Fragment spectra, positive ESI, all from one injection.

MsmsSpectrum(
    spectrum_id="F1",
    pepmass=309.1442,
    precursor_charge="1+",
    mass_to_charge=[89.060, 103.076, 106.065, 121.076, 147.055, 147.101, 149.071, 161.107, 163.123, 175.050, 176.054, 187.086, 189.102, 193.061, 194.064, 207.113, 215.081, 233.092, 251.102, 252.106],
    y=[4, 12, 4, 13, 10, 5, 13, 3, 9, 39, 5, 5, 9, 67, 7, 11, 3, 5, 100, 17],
    ann=["", "C5H11O2+", "C7H8N+", "C7H9N2+", "C8H7N2O+", "C7H15O3+", "C8H9N2O+", "", "C10H15N2+", "C9H7N2O2+", "", "C11H11N2O+", "C11H13N2O+", "C9H9N2O3+", "", "C11H15N2O2+", "", "C12H13N2O3+ (C3H8O2 lost)", "C12H15N2O4+ (C3H6O lost)", ""]
)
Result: Likely formula C15H20N2O5 ([M+H]+, ion C15H21N2O5+). tR 3.7 min.

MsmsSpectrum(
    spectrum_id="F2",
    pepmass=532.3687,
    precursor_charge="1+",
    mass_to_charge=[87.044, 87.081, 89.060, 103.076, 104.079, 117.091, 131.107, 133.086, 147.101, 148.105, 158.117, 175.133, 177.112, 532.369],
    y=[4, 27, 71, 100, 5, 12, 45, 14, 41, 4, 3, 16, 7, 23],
    ann=["C4H7O2+", "C5H11O+", "C4H9O2+", "C5H11O2+", "", "C6H13O2+", "C7H15O2+", "C6H13O3+", "C7H15O3+", "", "", "C9H19O3+", "C8H17O4+", "precursor"]
)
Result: Likely formula C24H50O11 ([M+NH4]+, ion C24H54NO11+). Class: Organooxygen compounds. tR 3.7 min.
Structure candidates for C24H50O11 [M+NH4]+, most likely first: 0.30 CCCOCCOCCOCCOCCOCCOCCOCCOCCOCCOCCOC; 0.27 COCCOCCOCCOCCOCCOCCOCCOCCOCCOCCOC(C)C; 0.43 none of these

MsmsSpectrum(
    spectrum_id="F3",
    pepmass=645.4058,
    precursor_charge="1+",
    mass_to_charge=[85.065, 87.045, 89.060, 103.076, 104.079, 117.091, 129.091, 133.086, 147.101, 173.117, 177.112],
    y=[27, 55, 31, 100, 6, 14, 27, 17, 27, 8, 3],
    ann=["C5H9O+", "C4H7O2+", "C4H9O2+", "C5H11O2+", "", "C6H13O2+", "C7H13O2+", "C6H13O3+", "C7H15O3+", "C9H17O3+", ""]
)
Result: Composition C30H61O14+; not identified further. Class: Organooxygen compounds. tR 3.7 min.

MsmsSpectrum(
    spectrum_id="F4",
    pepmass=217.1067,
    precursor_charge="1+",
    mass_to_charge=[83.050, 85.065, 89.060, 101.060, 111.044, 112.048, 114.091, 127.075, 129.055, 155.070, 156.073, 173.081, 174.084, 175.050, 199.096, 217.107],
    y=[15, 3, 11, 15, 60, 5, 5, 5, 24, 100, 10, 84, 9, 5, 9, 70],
    ann=["C5H7O+", "", "C4H9O2+", "C5H9O2+", "C6H7O2+", "", "", "C7H11O2+ (C3H6O3 lost)", "C6H9O3+ (C4H8O2 lost)", "", "", "C8H13O4+ (C2H4O lost)", "", "", "C10H15O4+ (H2O lost)", "precursor"]
)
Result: Composition C10H17O5+; not identified further. May be an in-source fragment. tR 3.7 min.

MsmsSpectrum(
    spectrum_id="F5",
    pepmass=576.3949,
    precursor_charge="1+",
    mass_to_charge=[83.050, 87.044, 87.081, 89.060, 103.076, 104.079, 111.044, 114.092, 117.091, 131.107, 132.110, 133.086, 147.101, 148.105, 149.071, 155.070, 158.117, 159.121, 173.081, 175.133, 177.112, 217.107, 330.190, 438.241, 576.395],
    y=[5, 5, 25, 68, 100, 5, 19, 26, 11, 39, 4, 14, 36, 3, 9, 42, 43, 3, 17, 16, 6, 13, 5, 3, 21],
    ann=["C5H7O+", "C4H7O2+", "C5H11O+", "C4H9O2+", "C5H11O2+", "", "C6H7O2+", "", "C6H13O2+", "C7H15O2+", "", "C6H13O3+", "C7H15O3+", "", "", "", "C8H16NO2+", "", "C8H13O4+", "C9H19O3+", "C8H17O4+", "C10H17O5+", "", "", "precursor"]
)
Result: Composition C26H58NO12+; not identified further. Class: Organooxygen compounds. tR 3.8 min.

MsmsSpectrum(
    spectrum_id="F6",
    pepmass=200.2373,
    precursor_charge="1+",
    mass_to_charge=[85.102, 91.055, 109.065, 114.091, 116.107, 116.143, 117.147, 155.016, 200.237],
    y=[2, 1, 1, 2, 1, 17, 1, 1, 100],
    ann=["C6H13+", "", "", "", "", "C7H18N+ (C6H12 lost)", "", "", "precursor"]
)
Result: Composition C13H30N+; not identified further. Class: Organonitrogen compounds. May be an in-source fragment. tR 3.8 min.

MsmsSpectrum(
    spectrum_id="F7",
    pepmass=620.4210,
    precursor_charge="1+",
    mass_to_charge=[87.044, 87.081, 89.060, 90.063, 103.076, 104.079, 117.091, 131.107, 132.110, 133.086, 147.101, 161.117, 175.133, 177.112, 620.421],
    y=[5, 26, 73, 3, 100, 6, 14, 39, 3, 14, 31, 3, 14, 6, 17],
    ann=["C4H7O2+", "C5H11O+", "C4H9O2+", "", "C5H11O2+", "", "C6H13O2+", "C7H15O2+", "", "C6H13O3+", "C7H15O3+", "", "C9H19O3+", "C8H17O4+", "precursor"]
)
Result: Likely formula C28H58O13 ([M+NH4]+, ion C28H62NO13+). Class: Organooxygen compounds. tR 3.8 min.
Structure candidates for C28H58O13 [M+NH4]+, most likely first: 0.30 CCCOCCOCCOCCOCCOCCOCCOCCOCCOCCOCCOCCOCCOC; 0.30 COCCOCCOCCOCCOCCOCCOCCOCCOCCOCCOCCOCCOC(C)C; 0.40 none of these

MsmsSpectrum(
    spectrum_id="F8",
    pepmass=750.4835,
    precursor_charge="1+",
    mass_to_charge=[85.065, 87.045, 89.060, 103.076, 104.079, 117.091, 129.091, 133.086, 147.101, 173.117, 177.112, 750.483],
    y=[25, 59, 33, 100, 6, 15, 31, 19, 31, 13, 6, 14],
    ann=["C5H9O+", "C4H7O2+", "C4H9O2+", "C5H11O2+", "", "C6H13O2+", "C7H13O2+", "C6H13O3+", "C7H15O3+", "C9H17O3+", "C8H17O4+", "precursor"]
)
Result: Likely formula C34H68O16 ([M+NH4]+, ion C34H72NO16+). Class: Organooxygen compounds. tR 3.8 min.
Structure candidates for C34H68O16 [M+NH4]+, most likely first: 0.44 C=CCOCCOCCOCCOCCOCCOCCOCCOCCOCCOCCOCCOCCOCCOCCOCCOC; 0.03 C=C(C)OCCOCCOCCOCCOCCOCCOCCOCCOCCOCCOCCOCCOCCOCCOCCOC (in silico); 0.03 C=COCCCOCCOCCOCCOCCOCCOCCOCCOCCOCCOCCOCCOCCOCCOCCOC; 0.03 COCCOCCOCCOCCOCCOCCOCCOCCOCCOCCOCCOCCOCCOCCOC1CCCCO1 (in silico); 0.47 none of these

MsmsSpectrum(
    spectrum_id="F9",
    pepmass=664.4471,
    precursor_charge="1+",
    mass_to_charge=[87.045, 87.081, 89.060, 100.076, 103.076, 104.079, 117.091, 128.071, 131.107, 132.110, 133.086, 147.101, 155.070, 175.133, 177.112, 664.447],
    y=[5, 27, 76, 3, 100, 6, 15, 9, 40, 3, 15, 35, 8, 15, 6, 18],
    ann=["C4H7O2+", "C5H11O+", "C4H9O2+", "", "C5H11O2+", "", "C6H13O2+", "", "C7H15O2+", "", "C6H13O3+", "C7H15O3+", "", "C9H19O3+", "C8H17O4+", "precursor"]
)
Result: Likely formula C30H62O14 ([M+NH4]+, ion C30H66NO14+). tR 3.8 min.

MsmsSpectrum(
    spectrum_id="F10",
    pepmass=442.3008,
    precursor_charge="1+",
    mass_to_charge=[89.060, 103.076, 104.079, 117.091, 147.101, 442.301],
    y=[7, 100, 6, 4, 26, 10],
    ann=["C4H9O2+", "C5H11O2+", "", "", "C7H15O3+", "precursor"]
)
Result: Likely formula C20H40O9 ([M+NH4]+, ion C20H44NO9+). Class: Organooxygen compounds. tR 3.8 min.
Structure candidates for C20H40O9 [M+NH4]+, most likely first: 0.44 C=CCOCCOCCOCCOCCOCCOCCOCCOCCOC; 0.04 COCCOCCOCCOCCOCCOCCOCCC(=O)OC(C)(C)C; 0.03 C=C(C)OCCOCCOCCOCCOCCOCCOCCOCCOC (in silico); 0.49 none of these

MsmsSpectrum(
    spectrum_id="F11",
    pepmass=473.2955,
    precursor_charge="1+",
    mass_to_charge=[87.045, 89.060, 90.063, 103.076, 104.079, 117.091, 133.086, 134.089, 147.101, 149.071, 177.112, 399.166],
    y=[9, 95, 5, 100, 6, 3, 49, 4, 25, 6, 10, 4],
    ann=["C4H7O2+", "C4H9O2+", "", "C5H11O2+", "", "", "C6H13O3+", "", "C7H15O3+", "", "C8H17O4+", ""]
)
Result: Likely formula C21H44O11 ([M+H]+, ion C21H45O11+). Class: Organooxygen compounds. tR 3.8 min.
Structure candidates for C21H44O11 [M+H]+, most likely first: 0.50 COCCOCCOCCOCCOCCOCCOCCOCCOCCOCCO; 0.50 none of these

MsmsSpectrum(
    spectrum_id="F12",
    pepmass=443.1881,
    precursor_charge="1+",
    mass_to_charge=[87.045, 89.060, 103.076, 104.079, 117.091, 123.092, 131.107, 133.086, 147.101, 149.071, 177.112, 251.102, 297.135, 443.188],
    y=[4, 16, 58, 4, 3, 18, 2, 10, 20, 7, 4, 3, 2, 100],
    ann=["C4H7O2+", "C4H9O2+", "C5H11O2+", "", "C6H13O2+", "", "", "C6H13O3+", "C7H15O3+", "", "C8H17O4+", "", "", "precursor"]
)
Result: Likely formula C19H32O10 ([M+Na]+, ion C19H32NaO10+). Class: Carboxylic acids and derivatives. This ion alone may not settle the call. tR 3.9 min.

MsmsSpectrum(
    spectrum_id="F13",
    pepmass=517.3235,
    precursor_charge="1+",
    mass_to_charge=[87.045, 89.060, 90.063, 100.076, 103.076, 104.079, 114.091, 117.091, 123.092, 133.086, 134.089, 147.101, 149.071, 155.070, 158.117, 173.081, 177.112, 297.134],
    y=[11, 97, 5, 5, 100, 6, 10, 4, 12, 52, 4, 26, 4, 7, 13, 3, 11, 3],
    ann=["C4H7O2+", "C4H9O2+", "", "", "C5H11O2+", "", "", "C6H13O2+", "", "C6H13O3+", "", "C7H15O3+", "", "", "", "", "C8H17O4+", ""]
)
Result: Likely formula C23H48O12 ([M+H]+, ion C23H49O12+). Class: Organooxygen compounds. tR 3.9 min.
Structure candidates for C23H48O12 [M+H]+, most likely first: 0.30 COCCOCCOCCOCCOCCOCCOCCOCCOCCOCCOCCO; 0.70 none of these

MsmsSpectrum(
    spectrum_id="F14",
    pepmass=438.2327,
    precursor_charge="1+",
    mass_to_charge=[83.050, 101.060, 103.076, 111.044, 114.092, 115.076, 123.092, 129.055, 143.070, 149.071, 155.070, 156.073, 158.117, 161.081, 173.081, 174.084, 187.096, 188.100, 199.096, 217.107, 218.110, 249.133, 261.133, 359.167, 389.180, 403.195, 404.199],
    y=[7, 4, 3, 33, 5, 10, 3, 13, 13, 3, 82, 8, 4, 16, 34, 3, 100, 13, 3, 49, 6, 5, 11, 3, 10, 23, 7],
    ann=["C5H7O+", "C5H9O2+", "", "C6H7O2+", "", "C6H11O2+", "", "C6H9O3+", "C7H11O3+", "", "", "", "", "C7H13O4+", "C8H13O4+", "", "C9H15O4+", "", "", "C10H17O5+", "", "C11H21O6+", "C12H21O6+", "", "C18H29O9+ (CH7NO lost)", "C19H31O9+ (H2O + NH3 lost)", ""]
)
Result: Likely formula C19H32O10 ([M+NH4]+, ion C19H36NO10+). Class: Carboxylic acids and derivatives. tR 3.9 min.

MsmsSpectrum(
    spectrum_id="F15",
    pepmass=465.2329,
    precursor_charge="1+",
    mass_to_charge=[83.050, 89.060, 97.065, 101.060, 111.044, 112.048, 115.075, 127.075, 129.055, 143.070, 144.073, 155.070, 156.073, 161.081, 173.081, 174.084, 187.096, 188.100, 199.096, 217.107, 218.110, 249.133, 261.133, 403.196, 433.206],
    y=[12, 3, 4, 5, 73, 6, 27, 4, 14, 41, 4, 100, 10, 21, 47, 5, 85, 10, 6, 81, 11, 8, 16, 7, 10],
    ann=["C5H7O+", "", "C6H9O+", "C5H9O2+", "C6H7O2+", "", "C6H11O2+", "", "C6H9O3+", "C7H11O3+", "", "", "", "C7H13O4+", "C8H13O4+", "", "C9H15O4+", "", "C10H15O4+", "C10H17O5+", "", "C11H21O6+", "C12H21O6+", "C19H31O9+ (C2H6O2 lost)", "C20H33O10+ (CH4O lost)"]
)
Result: Likely formula C21H36O11 ([M+H]+, ion C21H37O11+). Class: Carboxylic acids and derivatives. tR 3.9 min.

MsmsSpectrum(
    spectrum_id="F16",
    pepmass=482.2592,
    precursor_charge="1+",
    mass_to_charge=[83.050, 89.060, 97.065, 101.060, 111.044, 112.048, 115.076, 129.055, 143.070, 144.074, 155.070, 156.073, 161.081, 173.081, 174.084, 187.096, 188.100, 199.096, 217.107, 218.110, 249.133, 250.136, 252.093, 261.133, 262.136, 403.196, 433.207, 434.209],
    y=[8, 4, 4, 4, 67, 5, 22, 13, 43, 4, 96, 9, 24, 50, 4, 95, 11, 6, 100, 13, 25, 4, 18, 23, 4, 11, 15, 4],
    ann=["C5H7O+", "", "", "", "C6H7O2+", "", "C6H11O2+", "C6H9O3+", "C7H11O3+", "", "", "", "C7H13O4+", "C8H13O4+", "", "C9H15O4+", "", "C10H15O4+", "C10H17O5+", "", "C11H21O6+", "", "", "C12H21O6+", "", "C19H31O9+ (C2H9NO2 lost)", "C20H33O10+ (CH7NO lost)", ""]
)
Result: Likely formula C21H36O11 ([M+NH4]+, ion C21H40NO11+). tR 3.9 min.

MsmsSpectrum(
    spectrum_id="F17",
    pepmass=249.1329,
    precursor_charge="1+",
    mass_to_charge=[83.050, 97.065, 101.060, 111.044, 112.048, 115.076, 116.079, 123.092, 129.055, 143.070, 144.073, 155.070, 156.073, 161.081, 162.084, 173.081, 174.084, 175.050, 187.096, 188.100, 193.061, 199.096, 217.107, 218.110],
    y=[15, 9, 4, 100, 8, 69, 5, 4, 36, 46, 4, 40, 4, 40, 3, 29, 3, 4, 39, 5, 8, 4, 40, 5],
    ann=["C5H7O+", "C6H9O+", "", "C6H7O2+", "", "C6H11O2+", "", "", "C6H9O3+", "C7H11O3+", "", "", "", "C7H13O4+ (C4H8O2 lost)", "", "C8H13O4+ (C3H8O2 lost)", "", "", "C9H15O4+ (C2H6O2 lost)", "", "", "C10H15O4+ (CH6O2 lost)", "C10H17O5+ (CH4O lost)", ""]
)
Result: Likely formula C11H20O6 ([M+H]+, ion C11H21O6+). tR 3.9 min.
Structure candidates for C11H20O6 [M+H]+, most likely first: 0.13 6-O-[2-(2-hydroxyethoxy)ethyl] 1-O-methyl hexanedioate, COC(=O)CCCCC(=O)OCCOCCO (in silico); 0.04 O=C(O)CCCCCC(=O)OCCOCCO (in silico); 0.83 none of these

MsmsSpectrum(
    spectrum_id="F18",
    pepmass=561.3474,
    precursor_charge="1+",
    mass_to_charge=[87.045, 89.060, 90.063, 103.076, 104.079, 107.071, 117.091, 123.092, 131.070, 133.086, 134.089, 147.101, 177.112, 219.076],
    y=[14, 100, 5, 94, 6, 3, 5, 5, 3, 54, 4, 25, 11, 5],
    ann=["C4H7O2+", "C4H9O2+", "", "C5H11O2+", "", "", "C6H13O2+", "", "", "C6H13O3+", "", "C7H15O3+", "C8H17O4+", ""]
)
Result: Composition C25H53O13+; not identified further. Class: Organooxygen compounds. tR 4.0 min.

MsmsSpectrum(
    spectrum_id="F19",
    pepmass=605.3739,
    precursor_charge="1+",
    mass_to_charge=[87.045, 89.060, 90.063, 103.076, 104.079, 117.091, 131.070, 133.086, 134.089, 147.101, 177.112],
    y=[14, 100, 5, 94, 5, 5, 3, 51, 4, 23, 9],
    ann=["C4H7O2+", "C4H9O2+", "", "C5H11O2+", "", "C6H13O2+", "", "C6H13O3+", "", "C7H15O3+", "C8H17O4+"]
)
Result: Composition C27H57O14+; not identified further. Class: Organooxygen compounds. tR 4.0 min.

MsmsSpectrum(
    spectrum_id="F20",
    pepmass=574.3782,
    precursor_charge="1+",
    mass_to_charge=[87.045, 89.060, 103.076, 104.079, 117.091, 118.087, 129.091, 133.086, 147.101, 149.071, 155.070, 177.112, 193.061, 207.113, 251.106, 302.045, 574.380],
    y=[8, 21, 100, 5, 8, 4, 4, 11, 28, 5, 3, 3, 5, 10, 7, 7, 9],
    ann=["C4H7O2+", "C4H9O2+", "C5H11O2+", "", "C6H13O2+", "", "", "C6H13O3+", "C7H15O3+", "", "", "", "", "", "C17H15O2+", "", "precursor"]
)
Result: Likely formula C26H52O12 ([M+NH4]+, ion C26H56NO12+). Class: Organooxygen compounds. tR 4.0 min.
Structure candidates for C26H52O12 [M+NH4]+, most likely first: 0.50 C=CCOCCOCCOCCOCCOCCOCCOCCOCCOCCOCCOCCOC; 0.06 COCCOCCOCCOCCOCCOCCOCCOCCOCCOCCOC1CCCCO1; 0.05 COCCOCCOCCOCCOCCOCCOCCOCCOCCOCCC(=O)OC(C)(C)C; 0.39 none of these

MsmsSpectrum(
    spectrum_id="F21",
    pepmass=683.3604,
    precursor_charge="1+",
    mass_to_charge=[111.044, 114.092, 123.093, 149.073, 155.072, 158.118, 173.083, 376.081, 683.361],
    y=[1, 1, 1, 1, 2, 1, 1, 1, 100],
    ann=["C6H7O2+", "", "", "C8H14K+", "", "", "C8H13O4+", "", "precursor"]
)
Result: Likely formula C30H60O14 ([M+K]+, ion C30H60KO14+). This ion alone may not settle the call. tR 4.0 min.

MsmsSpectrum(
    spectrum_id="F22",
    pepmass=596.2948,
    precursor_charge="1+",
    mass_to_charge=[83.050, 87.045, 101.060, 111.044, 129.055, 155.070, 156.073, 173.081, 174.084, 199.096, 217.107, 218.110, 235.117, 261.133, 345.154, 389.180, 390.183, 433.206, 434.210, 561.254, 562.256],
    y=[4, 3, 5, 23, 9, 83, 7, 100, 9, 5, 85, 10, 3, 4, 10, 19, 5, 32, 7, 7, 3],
    ann=["", "", "C5H9O2+", "C6H7O2+", "C6H9O3+", "", "", "C8H13O4+", "", "C10H15O4+", "C10H17O5+", "", "", "", "C16H25O8+", "C18H29O9+", "", "C20H33O10+", "", "C26H41O13+ (H2O + NH3 lost)", ""]
)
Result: Likely formula C26H42O14 ([M+NH4]+, ion C26H46NO14+). Class: Carboxylic acids and derivatives. tR 4.1 min.
Structure candidates for C26H42O14 [M+NH4]+, most likely first: 0.19 O=C(O)CCCCC(=O)OCCOCCOC(=O)CCCCC(=O)OCCOCCOC(=O)CCCCC(=O)O (in silico); 0.81 none of these

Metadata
Sample origin: Homo sapiens
MS platform: Q Exactive
Preparation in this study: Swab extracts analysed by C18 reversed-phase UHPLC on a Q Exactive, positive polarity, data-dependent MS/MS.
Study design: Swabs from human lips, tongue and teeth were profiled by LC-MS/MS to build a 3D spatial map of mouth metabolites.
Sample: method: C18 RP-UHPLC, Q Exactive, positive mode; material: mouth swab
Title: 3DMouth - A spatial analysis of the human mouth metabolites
